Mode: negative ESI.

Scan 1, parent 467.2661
High, over 25%: 89.024 [C3H5O3-] 277.181 [C17H25O3-] 347.223 [C21H31O4-] 437.255 [C24H37O7-] 449.255 [C25H37O7-] | Mid, 5 to 25%: 112.986 177.077 [C7H13O5-] 201.077 [C9H13O5-] 219.087 [C9H15O6-] 259.171 [C17H23O2-] 395.245 [C22H35O6-] | Low, up to 5%: 154.062 189.077 205.160 [C14H21O-] 449.289 467.262 [C25H39O8- precursor]
What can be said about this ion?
Ion formula probably C25H39O8-. Estimated probability 0.68. RT 1.0 min. CE 30.

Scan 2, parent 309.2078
High, over 25%: 99.082 [C6H11O-] 113.097 [C7H13O-] 171.103 [C9H15O3-] 185.118 [C10H17O3-] 195.103 [C11H15O3-] 209.118 [C12H17O3-] 291.197 [C18H27O3-] 309.207 [C18H29O4- precursor] | Mid, 5 to 25%: 83.050 [C5H7O-] 97.029 [C5H5O2-] 97.066 [C6H9O-] 111.081 [C7H11O-] 125.097 [C8H13O-] 127.113 [C8H15O-] 135.118 [C10H15-] 137.097 [C9H13O-] 139.113 [C9H15O-] 151.113 [C10H15O-] 152.084 154.062 155.107 [C9H15O2-] 165.128 [C11H17O-] 183.139 [C11H19O2-] 193.123 [C12H17O2-] 195.139 [C12H19O2-] 197.118 [C11H17O3-] 209.155 [C13H21O2-] 239.166 [C14H23O3-] 247.207 [C17H27O-] 251.165 [C15H23O3-] 273.187 [C18H25O2-] | Low, up to 5%: 121.102 [C9H13-] 123.081 [C8H11O-] 149.097 [C10H13O-] 177.092 [C11H13O2-] 211.134 [C12H19O3-]
What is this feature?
Ion formula C18H29O4-; adduct and structure open. Estimated probability 1.00. RT 1.0 min. CE 30.

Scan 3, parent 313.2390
High, over 25%: 313.239 [C18H33O4- precursor] | Mid, 5 to 25%: 155.108 [C9H15O2-] 171.103 [C9H15O3-] 195.139 [C12H19O2-] 295.229 [C18H31O3-] | Low, up to 5%: 75.008 [C2H3O3-] 85.915 99.081 [C6H11O-] 102.860 113.097 [C7H13O-] 123.117 [C9H15-] 125.097 [C8H13O-] 127.113 [C8H15O-] 129.092 [C7H13O2-] 139.113 [C9H15O-] 145.062 157.010 157.087 [C8H13O3-] 169.123 [C10H17O2-] 183.139 [C11H19O2-] 183.202 185.118 [C10H17O3-] 194.094 201.113 [C10H17O4-] 209.155 [C13H21O2-] 213.150 [C12H21O3-] 239.304 251.201 [C16H27O2-] 255.233 [C16H31O2-] 277.218 [C18H29O2-] 293.211 295.192 311.223
Annotation?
Ion formula C18H33O4-; adduct and structure open. Estimated probability 1.00. RT 1.1 min. CE 30.

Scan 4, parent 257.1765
High, over 25%: 99.081 [C6H11O-] 127.076 [C7H11O2-] 129.092 [C7H13O2-] 257.176 [C14H25O4- precursor] | Mid, 5 to 25%: 109.066 [C7H9O-] 111.081 [C7H11O-] 113.097 [C7H13O-] 131.082 143.107 [C8H15O2-] 177.165 [C13H21-] 211.170 [C13H23O2-] 239.165 [C14H23O3-] | Low, up to 5%: 101.060 101.112 116.992 128.084 139.112 141.092 157.087 157.123 195.175 222.937
Which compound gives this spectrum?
Ion formula C14H25O4-; adduct and structure open. Estimated probability 1.00. RT 0.9 min. CE 30.

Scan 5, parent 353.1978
High, over 25%: 101.061 [C5H9O2-] 113.061 [C6H9O2-] 139.076 [C8H11O2-] 143.071 [C7H11O3-] 205.108 [C9H17O5-] 217.087 | Mid, 5 to 25%: 85.029 [C4H5O2-] 85.066 [C5H9O-] 89.024 [C3H5O3-] 97.066 [C6H9O-] 101.024 [C4H5O3-] 109.066 [C7H9O-] 113.024 [C5H5O3-] 115.076 [C6H11O2-] 121.066 [C8H9O-] 127.077 [C7H11O2-] | Low, up to 5%: 84.021 97.029 99.045 111.081 125.061 131.035 155.072 157.087 187.097 191.107 235.098 353.198 [C19H29O6- precursor]
What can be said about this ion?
Ion formula C19H29O6-; adduct and structure open. Estimated probability 0.99. RT 0.9 min. CE 30.

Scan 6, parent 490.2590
High, over 25%: 293.212 [C18H29O3-] | Mid, 5 to 25%: 135.030 [C4H7O5-] 490.258 [C23H41NO8P- precursor] | Low, up to 5%: 100.933 136.033 196.038 214.049 [C5H13NO6P-] 275.202
Best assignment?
Ion formula C23H41NO8P-; adduct and structure open. Estimated probability 0.99. RT 1.0 min. CE 30.

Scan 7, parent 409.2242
High, over 25%: 229.160 [C16H21O-] 273.150 [C17H21O3-] 409.224 [C22H33O7- precursor] | Mid, 5 to 25%: 78.959 291.161 [C17H23O4-] | Low, up to 5%: 100.994 189.070 [C15H9-] 247.085 247.170 [C16H23O2-] 259.326 263.166 [C16H23O3-] 323.705 325.203 [C18H29O5-] 390.317
Annotation?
Ion formula probably C22H33O7-. Estimated probability 0.77. RT 0.9 min. CE 30.

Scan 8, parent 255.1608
High, over 25%: 83.050 [C5H7O-] 111.081 [C7H11O-] 113.061 [C6H9O2-] 113.097 [C7H13O-] 127.113 [C8H15O-] 139.113 [C9H15O-] 155.071 [C8H11O3-] 175.149 [C13H19-] | Mid, 5 to 25%: 78.959 97.066 [C6H9O-] 97.133 99.045 [C5H7O2-] 99.081 [C6H11O-] 109.066 [C7H9O-] 111.045 [C6H7O2-] 115.040 [C5H7O3-] 126.167 127.076 [C7H11O2-] 129.056 [C6H9O3-] 129.092 [C7H13O2-] 137.097 [C9H13O-] 152.960 155.108 [C9H15O2-] 165.128 [C11H17O-] 167.108 [C10H15O2-] 183.139 [C11H19O2-] 193.160 [C13H21O-] 237.150 [C14H21O3-] 255.160 [C14H23O4- precursor]
What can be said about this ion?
Ion formula C14H23O4-; adduct and structure open. Estimated probability 1.00. RT 0.9 min. CE 30.

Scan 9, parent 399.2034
High, over 25%: 143.071 [C7H11O3-] 205.108 [C9H17O5-] | Mid, 5 to 25%: 85.029 [C4H5O2-] 89.024 [C3H5O3-] 101.024 [C4H5O3-] 101.061 [C5H9O2-] 113.061 [C6H9O2-] 127.051 127.076 [C7H11O2-] 131.035 [C5H7O4-] 139.076 [C8H11O2-] 145.062 337.286 353.197 [C19H29O6-] | Low, up to 5%: 97.030 97.066 109.066 113.024 [C5H5O3-] 115.076 157.087 [C8H13O3-] 331.250
What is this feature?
Ion formula C20H31O8-; adduct and structure open. Estimated probability 0.99. RT 0.9 min. CE 30.

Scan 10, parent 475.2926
High, over 25%: 295.228 [C18H31O3-] 475.292 [C24H43O9- precursor] | Mid, 5 to 25%: 89.024 [C3H5O3-] 101.024 [C4H5O3-] 119.035 [C4H7O4-] 171.102 [C9H15O3-] 277.217 [C18H29O2-] 313.239 [C18H33O4-] 329.234 [C18H33O5-] | Low, up to 5%: 105.019 [C3H5O4-] 113.024 [C5H5O3-] 135.029 [C4H7O5-] 151.040 [C8H7O3-] 331.935 353.086 407.408 433.482 457.283 [C24H41O8-]
Best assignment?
Likely formula C24H44O9 ([M-H]-, ion C24H43O9-). Estimated probability 0.99. RT 0.9 min. CE 30.
Possible structures for C24H44O9 [M-H]- (probability): CCCCCC=CCC(OC1OC(CO)C(O)C(O)C1O)C(O)CCCCCCCC(=O)O (in silico) 0.07 | CCCCCC=CCC(O)C(CCCCCCCC(=O)O)OC1OC(CO)C(O)C(O)C1O (in silico) 0.03 | something else 0.90

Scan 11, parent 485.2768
High, over 25%: 89.024 [C3H5O3-] 395.244 [C22H35O6-] | Mid, 5 to 25%: 177.077 [C7H13O5-] 277.181 [C17H25O3-] | Low, up to 5%: 112.985 147.066
What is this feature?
Ion formula probably C25H41O9-. This ion alone may not settle the call. Estimated probability 0.69. RT 1.1 min. CE 30.

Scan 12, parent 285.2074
High, over 25%: 137.061 [C8H9O2-] 155.071 [C8H11O3-] 155.108 [C9H15O2-] 173.082 [C8H13O4-] 267.197 [C16H27O3-] 285.207 [C16H29O4- precursor] | Mid, 5 to 25%: 97.066 [C6H9O-] 99.081 [C6H11O-] 111.081 [C7H11O-] 127.076 [C7H11O2-] 129.092 [C7H13O2-] 141.128 [C9H17O-] 143.071 [C7H11O3-] 171.102 [C9H15O3-] 174.956 185.118 [C10H17O3-] 188.095 249.186 [C16H25O2-] | Low, up to 5%: 91.117 111.909 217.920 223.206 [C15H27O-]
Best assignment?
Ion formula C16H29O4-; adduct and structure open. Estimated probability 1.00. RT 1.1 min. CE 30.

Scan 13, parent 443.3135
High, over 25%: 89.024 [C3H5O3-] 443.313 [C23H43N2O6- precursor] | Mid, 5 to 25%: 127.051 [C5H7N2O2-] 145.062 [C5H9N2O3-] 381.312 [C22H41N2O3-] 397.250 | Low, up to 5%: 128.035 379.296 425.304 [C23H41N2O5-]
Best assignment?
Ion formula C23H43N2O6-; adduct and structure open. This ion alone may not settle the call. Estimated probability 0.96. RT 1.0 min. CE 30.

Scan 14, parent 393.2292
High, over 25%: 257.155 [C17H21O2-] 393.229 [C22H33O6- precursor] | Low, up to 5%: 231.176 [C16H23O-]
What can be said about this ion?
Likely formula C22H34O6 ([M-H]-, ion C22H33O6-). Class: Cinnamic acids and derivatives. Estimated probability 0.98. RT 1.0 min. CE 30.
Possible structures for C22H34O6 [M-H]- (probability): CC(C)(C)c1cc(C=CC(=O)OCC(CO)(CO)CO)cc(C(C)(C)C)c1O (in silico) 0.22 | something else 0.78

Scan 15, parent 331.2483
High, over 25%: 331.250 [C18H35O5- precursor] | Mid, 5 to 25%: 313.239 [C18H33O4-] 329.234 | Low, up to 5%: 99.081 [C6H11O-] 127.113 [C8H15O-] 129.092 [C7H13O2-] 139.113 [C9H15O-] 154.062 155.108 [C9H15O2-] 157.123 [C9H17O2-] 171.103 [C9H15O3-] 173.108 195.139 199.134 [C11H19O3-] 201.114 [C10H17O4-] 212.138 213.139 213.150 [C12H21O3-] 229.145 [C12H21O4-] 277.218 [C18H29O2-] 295.231 311.223
What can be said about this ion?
Ion formula C18H35O5-; adduct and structure open. Class: Fatty Acyls. Estimated probability 1.00. RT 1.0 min. CE 30.

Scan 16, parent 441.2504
High, over 25%: 395.244 [C22H35O6-] | Mid, 5 to 25%: 135.066 [C5H11O4-] 147.066 [C6H11O4-] 177.077 [C7H13O5-] 277.181 [C17H25O3-]
Best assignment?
Ion formula C23H37O8-; adduct and structure open. Estimated probability 1.00. RT 1.1 min. CE 30.

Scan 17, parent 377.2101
High, over 25%: 78.959 [O3P-] | Low, up to 5%: 96.969 [H2O4P-] 221.155 236.106 331.043
Identity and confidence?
Likely formula C18H35O6P ([M-H]-, ion C18H34O6P-). Estimated probability 0.97. RT 1.1 min. CE 30.
Possible structures for C18H35O6P [M-H]- (probability): 12-phosphonooxy-(9E)-octadecenoate, CCCCCCC(CC=CCCCCCCCC(=O)O)OP(=O)(O)O 0.10 | phosphono (Z,12R)-12-hydroxyoctadec-9-enoate, CCCCCCC(O)CC=CCCCCCCCC(=O)OP(=O)(O)O 0.09 | something else 0.81

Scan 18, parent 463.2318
High, over 25%: 151.040 [C8H7O3-] 311.223 [C18H31O4-] 395.244 [C22H35O6-] | Mid, 5 to 25%: 136.017 174.956 177.077 [C7H13O5-] 277.181 [C17H25O3-] 293.213 [C18H29O3-] | Low, up to 5%: 112.985 [C2H2NaO4-] 147.067 [C6H11O4-] 150.103 171.103 [C9H15O3-] 191.035 259.116 291.162 299.164 333.207 [C20H29O4-] 348.934
Annotation?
Ion formula C23H36NaO8-; adduct and structure open. This ion alone may not settle the call. Estimated probability 0.98. RT 1.1 min. CE 30.

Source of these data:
Organism: Helicoverpa armigera
Instrument: Thermo Fusion Tribrid Orbitrap
Method: negative mode
Medium: artificial diet
Time: mid response (12-24 h)
Material: whole larvae
Treatment: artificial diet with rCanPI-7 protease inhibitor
Sample metadata: chromatography: Reversed phase; ACQUITY UPLC HSS T3 (100 x 2.1mm,1.8um)
Dataset: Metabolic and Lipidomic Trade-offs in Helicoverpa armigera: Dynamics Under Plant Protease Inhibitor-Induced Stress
